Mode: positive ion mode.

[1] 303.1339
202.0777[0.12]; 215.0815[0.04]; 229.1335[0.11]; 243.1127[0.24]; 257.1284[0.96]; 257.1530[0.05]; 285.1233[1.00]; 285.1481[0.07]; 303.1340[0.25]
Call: Ion C16H19N2O4+, likely [M+H]+ of C16H18N2O4; structure open. Estimated probability 0.86. Observed at 5.4 min.
Candidates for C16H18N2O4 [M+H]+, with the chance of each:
- C=CC1=C(C)C(=CC2=C(C)C(CCC(=O)O)C(=O)N2)NC1=O, p=0.08
- CCC1=C(C)C(=O)NC1=CC1=NC(=O)C(CCC(=O)O)=C1C (in silico), p=0.03
- not listed, p=0.89
Peak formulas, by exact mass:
- 303.1340 precursor
- 285.1233 C16H17N2O3+ (H2O lost)
- 257.1284 C15H17N2O2+ (CH2O2 lost)
- 243.1127 C14H15N2O2+ (C2H4O2 lost)
- 229.1335 C14H17N2O+ (C2H2O3 lost)
- 215.0815 C12H11N2O2+ (C4H8O2 lost)

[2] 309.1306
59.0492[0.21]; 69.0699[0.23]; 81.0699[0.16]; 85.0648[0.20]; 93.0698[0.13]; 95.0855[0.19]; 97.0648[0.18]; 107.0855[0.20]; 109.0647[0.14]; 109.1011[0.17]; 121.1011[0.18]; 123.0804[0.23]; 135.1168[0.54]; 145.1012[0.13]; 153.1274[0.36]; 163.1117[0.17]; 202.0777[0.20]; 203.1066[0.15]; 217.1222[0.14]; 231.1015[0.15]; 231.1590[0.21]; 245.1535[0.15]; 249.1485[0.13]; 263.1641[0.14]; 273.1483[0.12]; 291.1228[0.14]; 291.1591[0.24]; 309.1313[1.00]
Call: Ion formula C14H22NaO6+; adduct and structure open. Another ion of the same compound would help confirm this. Estimated probability 0.96. Observed at 6.3 min.
Peak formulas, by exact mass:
- 309.1313 precursor
- 231.1015 C14H15O3+ (H7NaO3 lost)
- 217.1222 C14H17O2+ (H5NaO4 lost)
- 203.1066 C13H15O2+
- 163.1117 C11H15O+
- 153.1274 C10H17O+
- 145.1012 C11H13+
- 135.1168 C10H15+
- 109.1011 C8H13+
- 109.0647 C7H9O+
- 107.0855 C8H11+
- 97.0648 C6H9O+
- 95.0855 C7H11+
- 93.0698 C7H9+
- 85.0648 C5H9O+
- 81.0699 C6H9+
- 69.0699 C5H9+
- 59.0492 C3H7O+

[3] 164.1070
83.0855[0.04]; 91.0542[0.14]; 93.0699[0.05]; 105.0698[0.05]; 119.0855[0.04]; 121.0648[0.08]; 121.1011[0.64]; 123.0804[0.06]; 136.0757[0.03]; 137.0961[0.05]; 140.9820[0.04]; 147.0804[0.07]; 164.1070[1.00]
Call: Ion formula C10H14NO+; adduct and structure open. Estimated probability 1.00. Observed at 5.3 min.
Peak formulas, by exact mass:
- 164.1070 precursor
- 147.0804 C10H11O+ (NH3 lost)
- 136.0757 C8H10NO+ (C2H4 lost)
- 121.0648 C8H9O+ (C2H5N lost)
- 119.0855 C9H11+ (CH3NO lost)
- 105.0698 C8H9+ (C2H5NO lost)
- 93.0699 C7H9+ (C3H5NO lost)
- 91.0542 C7H7+ (C3H7NO lost)
- 83.0855 C6H11+ (C4H3NO lost)

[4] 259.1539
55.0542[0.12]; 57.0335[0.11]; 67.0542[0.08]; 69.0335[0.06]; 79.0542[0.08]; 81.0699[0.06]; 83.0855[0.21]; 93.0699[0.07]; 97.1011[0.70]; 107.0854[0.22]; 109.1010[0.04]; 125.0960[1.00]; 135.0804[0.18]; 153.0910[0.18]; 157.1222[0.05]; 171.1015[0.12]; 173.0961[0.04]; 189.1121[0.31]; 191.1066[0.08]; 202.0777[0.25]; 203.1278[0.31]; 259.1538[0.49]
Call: Level 3: related to the [M+H]+ ion of Diethyl 2-methyl-3-oxosuccinate, CCOC(=O)C(=O)C(C)C(=O)OCC, with +C4H8 (+56.0626 Da). (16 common, 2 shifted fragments) That gives C13H22O5 ([M+H]+). The formula is firmer than the structure. Observed at 5.1 min.
Peak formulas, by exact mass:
- 259.1538 precursor
- 203.1278 C10H19O4+ (C3H4O lost)
- 157.1222 C9H17O2+
- 153.0910 C9H13O2+
- 135.0804 C9H11O+
- 125.0960 C8H13O+
- 107.0854 C8H11+
- 97.1011 C7H13+
- 93.0699 C7H9+
- 83.0855 C6H11+
- 81.0699 C6H9+
- 79.0542 C6H7+
- 69.0335 C4H5O+
- 67.0542 C5H7+
- 57.0335 C3H5O+
- 55.0542 C4H7+

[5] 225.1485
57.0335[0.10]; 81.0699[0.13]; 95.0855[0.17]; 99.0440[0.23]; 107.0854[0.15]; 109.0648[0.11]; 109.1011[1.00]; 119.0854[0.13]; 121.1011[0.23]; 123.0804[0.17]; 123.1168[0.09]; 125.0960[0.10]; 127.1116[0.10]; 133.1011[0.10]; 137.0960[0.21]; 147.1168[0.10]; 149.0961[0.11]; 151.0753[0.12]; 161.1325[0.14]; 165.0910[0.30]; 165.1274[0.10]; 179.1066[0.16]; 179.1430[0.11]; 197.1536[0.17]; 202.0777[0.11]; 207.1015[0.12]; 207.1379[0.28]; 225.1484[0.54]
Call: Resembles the [M+H-H2O]+ spectrum of 3-[4-methyl-1-(2-methylpropanoyl)-3-oxocyclohexyl]butanoic acid (CC(C)C(=O)C1(C(C)CC(=O)O)CCC(C)C(=O)C1, m/z 251.1642); the precursor differs by -C2H2. (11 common, 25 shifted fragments) That gives C13H21O3+. The link is tentative. Observed at 6.4 min.
Peak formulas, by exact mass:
- 225.1484 precursor
- 207.1379 C13H19O2+ (H2O lost)
- 197.1536 C12H21O2+ (CO lost)
- 179.1430 C12H19O+ (CH2O2 lost)
- 179.1066 C11H15O2+ (C2H6O lost)
- 165.1274 C11H17O+ (C2H4O2 lost)
- 165.0910 C10H13O2+ (C3H8O lost)
- 161.1325 C12H17+ (CH2O2 + H2O lost)
- 151.0753 C9H11O2+ (C4H10O lost)
- 149.0961 C10H13O+ (C3H8O2 lost)
- 147.1168 C11H15+ (C2H6O3 lost)
- 133.1011 C10H13+ (C3H8O3 lost)
- 127.1116 C8H15O+ (C5H6O2 lost)
- 125.0960 C8H13O+
- 119.0854 C9H11+
- 109.1011 C8H13+
- 109.0648 C7H9O+
- 107.0854 C8H11+
- 99.0440 C5H7O2+
- 95.0855 C7H11+
- 81.0699 C6H9+

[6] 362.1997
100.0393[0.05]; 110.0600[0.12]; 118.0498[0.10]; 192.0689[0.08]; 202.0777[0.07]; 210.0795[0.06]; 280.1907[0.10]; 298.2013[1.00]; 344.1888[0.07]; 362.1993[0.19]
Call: Formula C17H31NO5S ([M+H]+), rings plus double bonds: 3. No structure assigned. Observed at 5.7 min.
Peak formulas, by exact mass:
- 362.1993 precursor
- 344.1888 C17H30NO4S+ (H2O lost)
- 298.2013 C16H28NO4+ (CH4OS lost)
- 280.1907 C16H26NO3+ (CH6O2S lost)
- 210.0795 C7H16NO4S+
- 192.0689 C7H14NO3S+
- 118.0498 C4H8NO3+
- 110.0600 C6H8NO+
- 100.0393 C4H6NO2+

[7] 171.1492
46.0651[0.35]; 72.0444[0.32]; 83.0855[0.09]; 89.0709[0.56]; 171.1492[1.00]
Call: 3-Cyclohexyl-1,1-dimethylurea, CN(C)C(=O)NC1CCCCC1; C9H18N2O, [M+H]+. No standard was run. Estimated probability 0.92. Observed at 5.3 min.
Candidates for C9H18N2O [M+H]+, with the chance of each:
- 3-Cyclohexyl-1,1-dimethylurea, CN(C)C(=O)NC1CCCCC1, p=0.92
- not listed, p=0.08
Peak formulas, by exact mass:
- 171.1492 precursor
- 89.0709 C3H9N2O+ (C6H10 lost)
- 83.0855 C6H11+ (piece *C1CCCCC1)
- 72.0444 C3H6NO+ (C6H13N lost)
- 46.0651 C2H8N+

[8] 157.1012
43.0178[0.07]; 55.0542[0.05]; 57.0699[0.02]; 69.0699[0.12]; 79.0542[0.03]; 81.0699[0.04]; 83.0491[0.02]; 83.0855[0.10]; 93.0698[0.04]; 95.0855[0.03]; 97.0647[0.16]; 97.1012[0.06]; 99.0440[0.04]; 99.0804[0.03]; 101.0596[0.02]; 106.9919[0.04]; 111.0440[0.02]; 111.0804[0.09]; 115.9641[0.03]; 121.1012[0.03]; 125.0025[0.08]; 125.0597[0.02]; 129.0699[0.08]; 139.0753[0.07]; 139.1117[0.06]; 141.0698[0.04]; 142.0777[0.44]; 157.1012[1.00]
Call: Ion formula C12H13+; adduct and structure open. Estimated probability 0.99. Observed at 6.3 min.
Peak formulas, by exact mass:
- 157.1012 precursor
- 142.0777 C11H10+•
- 141.0698 C11H9+ (CH4 lost)
- 129.0699 C10H9+ (C2H4 lost)
- 93.0698 C7H9+ (C5H4 lost)
- 81.0699 C6H9+ (C6H4 lost)
- 79.0542 C6H7+ (C6H6 lost)
- 69.0699 C5H9+ (C7H4 lost)
- 57.0699 C4H9+
- 55.0542 C4H7+

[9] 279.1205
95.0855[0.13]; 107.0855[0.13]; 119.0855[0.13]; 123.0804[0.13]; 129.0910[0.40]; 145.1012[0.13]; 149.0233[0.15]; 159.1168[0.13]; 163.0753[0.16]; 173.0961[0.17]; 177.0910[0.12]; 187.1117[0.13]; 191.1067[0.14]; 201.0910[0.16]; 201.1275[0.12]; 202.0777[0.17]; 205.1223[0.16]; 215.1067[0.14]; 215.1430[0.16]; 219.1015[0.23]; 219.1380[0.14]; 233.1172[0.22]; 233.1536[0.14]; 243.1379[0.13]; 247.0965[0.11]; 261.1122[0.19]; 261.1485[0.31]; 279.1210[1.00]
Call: Ion formula C13H20NaO5+; adduct and structure open. Another ion of the same compound would help confirm this. Estimated probability 0.98. Observed at 5.8 min.
Peak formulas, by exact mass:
- 279.1210 precursor
- 219.1015 C13H15O3+ (H5NaO2 lost)
- 205.1223 C13H17O2+ (H3NaO3 lost)
- 201.0910 C13H13O2+ (H7NaO3 lost)
- 191.1067 C12H15O2+ (CH5NaO3 lost)
- 187.1117 C13H15O+ (H5NaO4 lost)
- 177.0910 C11H13O2+
- 173.0961 C12H13O+
- 163.0753 C10H11O2+
- 159.1168 C12H15+
- 149.0233 C8H5O3+
- 145.1012 C11H13+
- 129.0910 C7H13O2+
- 119.0855 C9H11+
- 107.0855 C8H11+
- 95.0855 C7H11+

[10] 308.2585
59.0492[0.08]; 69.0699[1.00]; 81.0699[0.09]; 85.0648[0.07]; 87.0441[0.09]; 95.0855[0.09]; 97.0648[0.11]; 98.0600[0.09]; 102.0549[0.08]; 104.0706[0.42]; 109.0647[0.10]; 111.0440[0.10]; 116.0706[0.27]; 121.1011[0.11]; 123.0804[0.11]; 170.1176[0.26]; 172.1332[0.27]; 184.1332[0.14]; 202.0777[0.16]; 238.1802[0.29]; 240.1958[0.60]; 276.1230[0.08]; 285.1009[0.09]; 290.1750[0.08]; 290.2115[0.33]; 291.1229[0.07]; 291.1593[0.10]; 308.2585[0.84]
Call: Ion formula C19H34NO2+; adduct and structure open. Estimated probability 0.97. Observed at 6.4 min.
Peak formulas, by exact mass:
- 308.2585 precursor
- 240.1958 C14H26NO2+ (C5H8 lost)
- 238.1802 C14H24NO2+ (C5H10 lost)
- 184.1332 C10H18NO2+
- 172.1332 C9H18NO2+
- 170.1176 C9H16NO2+
- 116.0706 C5H10NO2+
- 111.0440 C6H7O2+
- 109.0647 C7H9O+
- 104.0706 C4H10NO2+
- 102.0549 C4H8NO2+
- 98.0600 C5H8NO+
- 97.0648 C6H9O+
- 95.0855 C7H11+
- 87.0441 C4H7O2+
- 85.0648 C5H9O+
- 81.0699 C6H9+
- 69.0699 C5H9+
- 59.0492 C3H7O+

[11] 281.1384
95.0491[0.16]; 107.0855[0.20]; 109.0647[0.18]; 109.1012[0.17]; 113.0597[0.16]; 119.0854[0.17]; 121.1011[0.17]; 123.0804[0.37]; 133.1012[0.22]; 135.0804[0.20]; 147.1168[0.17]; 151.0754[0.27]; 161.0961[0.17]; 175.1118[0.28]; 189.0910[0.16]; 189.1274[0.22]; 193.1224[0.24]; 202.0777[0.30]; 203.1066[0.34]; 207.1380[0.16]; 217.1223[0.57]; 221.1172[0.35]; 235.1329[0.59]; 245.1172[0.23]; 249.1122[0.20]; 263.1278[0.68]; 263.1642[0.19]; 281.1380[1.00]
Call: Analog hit: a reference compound | CC(C(=O)O)=C1CCC2(C)CCC(=O)C(C)C2C1=O | [M+H]+ | delta +15.9949 | +O. (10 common, 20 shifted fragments) That gives C15H20O5 ([M+H]+). The link is tentative. Observed at 5.9 min.
Peak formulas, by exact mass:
- 281.1380 precursor
- 263.1278 C15H19O4+ (H2O lost)
- 245.1172 C15H17O3+ (2 H2O lost)
- 235.1329 C14H19O3+ (CH2O2 lost)
- 221.1172 C13H17O3+ (C2H4O2 lost)
- 217.1223 C14H17O2+ (CH2O2 + H2O lost)
- 207.1380 C13H19O2+ (C2H2O3 lost)
- 193.1224 C12H17O2+ (C3H4O3 lost)
- 189.1274 C13H17O+ (C2H4O4 lost)
- 189.0910 C12H13O2+ (C3H8O3 lost)
- 175.1118 C12H15O+
- 161.0961 C11H13O+
- 151.0754 C9H11O2+
- 147.1168 C11H15+
- 135.0804 C9H11O+
- 133.1012 C10H13+
- 119.0854 C9H11+
- 113.0597 C6H9O2+
- 109.0647 C7H9O+
- 107.0855 C8H11+

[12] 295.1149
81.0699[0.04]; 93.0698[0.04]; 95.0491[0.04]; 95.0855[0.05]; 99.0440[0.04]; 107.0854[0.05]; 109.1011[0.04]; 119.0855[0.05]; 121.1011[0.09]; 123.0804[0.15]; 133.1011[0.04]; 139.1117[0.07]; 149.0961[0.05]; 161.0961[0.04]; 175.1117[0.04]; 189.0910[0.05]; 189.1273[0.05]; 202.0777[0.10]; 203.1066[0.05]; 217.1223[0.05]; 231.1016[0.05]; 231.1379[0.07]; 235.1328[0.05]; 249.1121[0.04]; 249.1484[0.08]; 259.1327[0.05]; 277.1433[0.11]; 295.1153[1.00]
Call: Ion formula C13H20NaO6+; adduct and structure open. Another ion of the same compound would help confirm this. Estimated probability 0.97. Observed at 5.6 min.
Peak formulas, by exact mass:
- 295.1153 precursor
- 203.1066 C13H15O2+ (H5NaO4 lost)
- 189.0910 C12H13O2+
- 175.1117 C12H15O+
- 161.0961 C11H13O+
- 149.0961 C10H13O+
- 139.1117 C9H15O+
- 133.1011 C10H13+
- 119.0855 C9H11+
- 109.1011 C8H13+
- 107.0854 C8H11+
- 99.0440 C5H7O2+
- 95.0855 C7H11+
- 95.0491 C6H7O+
- 93.0698 C7H9+
- 81.0699 C6H9+

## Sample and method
Source given for the study: environmental samples
Method: laboratory 19
Material: algae extract 45% in marine DOM
Extract: PPL solid-phase extraction
Title: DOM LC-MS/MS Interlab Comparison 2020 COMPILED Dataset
